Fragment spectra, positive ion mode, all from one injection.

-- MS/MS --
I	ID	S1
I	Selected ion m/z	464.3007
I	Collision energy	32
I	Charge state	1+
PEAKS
55.055 -- 2 C4H7+
67.054 -- 2 C5H7+
81.070 -- 3 C6H9+
83.086 -- 2 C6H11+
84.044 -- 2 C4H6NO+
84.081 -- 10 C5H10N+
86.097 -- 2 C5H12N+
93.070 -- 4 C7H9+
130.087 -- 2 C6H12NO2+
222.149 -- 4 C13H20NO2+
290.212 -- 2 C18H28NO2+
336.211 -- 4
418.291 -- 3
432.279 -- 2
446.294 -- 8
454.804 -- 2
455.806 -- 2
464.302 -- 100 C26H42NO6+ (precursor)
-> The ion is C26H42NO6+. Estimated probability 0.99. Retention time: 664 s.

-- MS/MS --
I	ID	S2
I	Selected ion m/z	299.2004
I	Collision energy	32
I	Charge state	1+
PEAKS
117.070 -- 4 C9H9+
129.071 -- 5 C10H9+
131.086 -- 5 C10H11+
155.085 -- 7 C12H11+
157.102 -- 5 C12H13+
159.081 -- 6 C11H11O+
169.101 -- 10 C13H13+
171.117 -- 5 C13H15+
183.116 -- 8
185.097 -- 4 C13H13O+
201.128 -- 6 C14H17O+
203.144 -- 4
215.143 -- 9 C15H19O+
239.181 -- 10
253.195 -- 5 C19H25+
263.179 -- 5 C20H23+
281.190 -- 15 C20H25O+
299.201 -- 100 C20H27O2+ (precursor)
-> The ion is C20H27O2+. Estimated probability 1.00. Retention time: 665 s.
Chance of each structure for C20H28O3 [M+H-H2O]+: 15-deoxy-PGJ2, CCCCCC=CC=C1C(=O)C=CC1CC=CCCCC(=O)O 0.37; CCCCCCC=CC1C=CC(=O)C1=CC=CCCCC(=O)O 0.14; 8-deoxy-J2-IsoP, CCCCCC1C(=O)C=CC1=CC=CCC=CCCCC(=O)O 0.06; not listed 0.43

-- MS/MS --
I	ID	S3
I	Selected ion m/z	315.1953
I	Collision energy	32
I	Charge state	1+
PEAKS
69.070 -- 5 C5H9+
143.085 -- 6 C11H11+
157.102 -- 5 C12H13+
167.085 -- 5 C13H11+
171.117 -- 4 C13H15+
181.103 -- 4
185.097 -- 14 C13H13O+
199.111 -- 7 C14H15O+
201.127 -- 10 C14H17O+
203.109 -- 5
213.128 -- 10 C15H17O+
217.122 -- 7 C14H17O2+
231.138 -- 12 C15H19O2+
261.163 -- 5 C20H21+
279.175 -- 13 C20H23O+
297.185 -- 30 C20H25O2+
301.060 -- 4
315.196 -- 100 C20H27O3+ (precursor)
-> The ion is C20H27O3+. Estimated probability 1.00. Retention time: 665 s.

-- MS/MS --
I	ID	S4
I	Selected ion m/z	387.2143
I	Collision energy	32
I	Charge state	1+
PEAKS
355.188 -- 100 C20H28NaO4+
387.218 -- 28 C21H32NaO5+ (precursor)
-> The ion is C21H32NaO5+. This ion alone may not settle the call. Estimated probability 0.93. Retention time: 665 s.

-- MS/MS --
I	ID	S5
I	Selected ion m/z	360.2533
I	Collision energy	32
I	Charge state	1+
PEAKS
72.081 -- 2 C4H10N+
81.070 -- 2 C6H9+
94.065 -- 1 C6H8N+
124.075 -- 2
132.081 -- 1 C9H10N+
162.092 -- 3 C10H12NO+
163.100 -- 5 C10H13NO+•
176.107 -- 10 C11H14NO+
177.115 -- 17
189.154 -- 1
190.122 -- 12 C12H16NO+
202.161 -- 2
204.141 -- 2
233.177 -- 14 C15H23NO+•
234.187 -- 2
271.190 -- 1
342.228 -- 2
360.255 -- 100 C22H34NO3+ (precursor)
-> The ion is C22H34NO3+. Estimated probability 0.90. Retention time: 667 s.

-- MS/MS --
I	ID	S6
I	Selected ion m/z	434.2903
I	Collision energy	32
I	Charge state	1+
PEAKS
72.081 -- 2 C4H10N+
84.081 -- 1 C5H10N+
107.073 -- 3 C7H9N+•
132.081 -- 1 C9H10N+
148.112 -- 1 C10H14N+
160.112 -- 1 C11H14N+
162.128 -- 9 C11H16N+
165.080 -- 1
194.118 -- 2 C11H16NO2+
206.118 -- 2 C12H16NO2+
207.125 -- 5 C12H17NO2+•
208.134 -- 3 C12H18NO2+
233.143 -- 2
288.196 -- 7 C18H26NO2+
334.201 -- 18 C19H28NO4+
388.285 -- 7 C24H38NO3+
416.282 -- 3
434.291 -- 100 C25H40NO5+ (precursor)
-> The ion is C25H40NO5+. Estimated probability 0.98. Retention time: 668 s.

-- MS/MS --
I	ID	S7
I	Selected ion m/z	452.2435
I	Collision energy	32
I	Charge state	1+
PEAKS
84.081 -- 2 C5H10N+
94.065 -- 2 C6H8N+
107.050 -- 2 C7H7O+
119.073 -- 3
121.065 -- 2 C8H9O+
132.081 -- 4 C9H10N+
144.081 -- 2 C10H10N+
189.151 -- 10 C13H19N+•
190.158 -- 4
200.144 -- 29 C14H18N+
246.150 -- 9 C15H20NO2+
288.196 -- 2 C18H26NO2+
296.125 -- 2
297.137 -- 3 C18H19NO3+•
310.144 -- 3 C19H20NO3+
353.199 -- 7 C22H27NO3+•
406.237 -- 5 C26H32NO3+
452.242 -- 100 C27H34NO5+ (precursor)
-> Tentative composition C27H34NO5+. Estimated probability 0.63. Retention time: 668 s.

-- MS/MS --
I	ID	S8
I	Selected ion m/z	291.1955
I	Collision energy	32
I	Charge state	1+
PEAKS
105.070 -- 17 C8H9+
119.086 -- 14 C9H11+
129.070 -- 12 C10H9+
131.086 -- 24 C10H11+
133.065 -- 19 C9H9O+
133.101 -- 18 C10H13+
143.085 -- 12 C11H11+
147.081 -- 30 C10H11O+
157.101 -- 13 C12H13+
161.096 -- 14 C11H13O+
175.113 -- 17 C12H15O+
203.106 -- 12 C13H15O2+
213.165 -- 20 C16H21+
231.175 -- 24 C16H23O+
245.191 -- 16 C17H25O+
255.174 -- 17 C18H23O+
273.185 -- 58 C18H25O2+
291.197 -- 100 C18H27O3+ (precursor)
-> The ion is C18H27O3+. Estimated probability 1.00. Retention time: 668 s.

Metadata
Species: Homo sapiens
Acquired on: Thermo Q Exactive HF-X Orbitrap
Birth outcome: Live birth
Material: seminal plasma
Clinical group: low semen quality
Sample: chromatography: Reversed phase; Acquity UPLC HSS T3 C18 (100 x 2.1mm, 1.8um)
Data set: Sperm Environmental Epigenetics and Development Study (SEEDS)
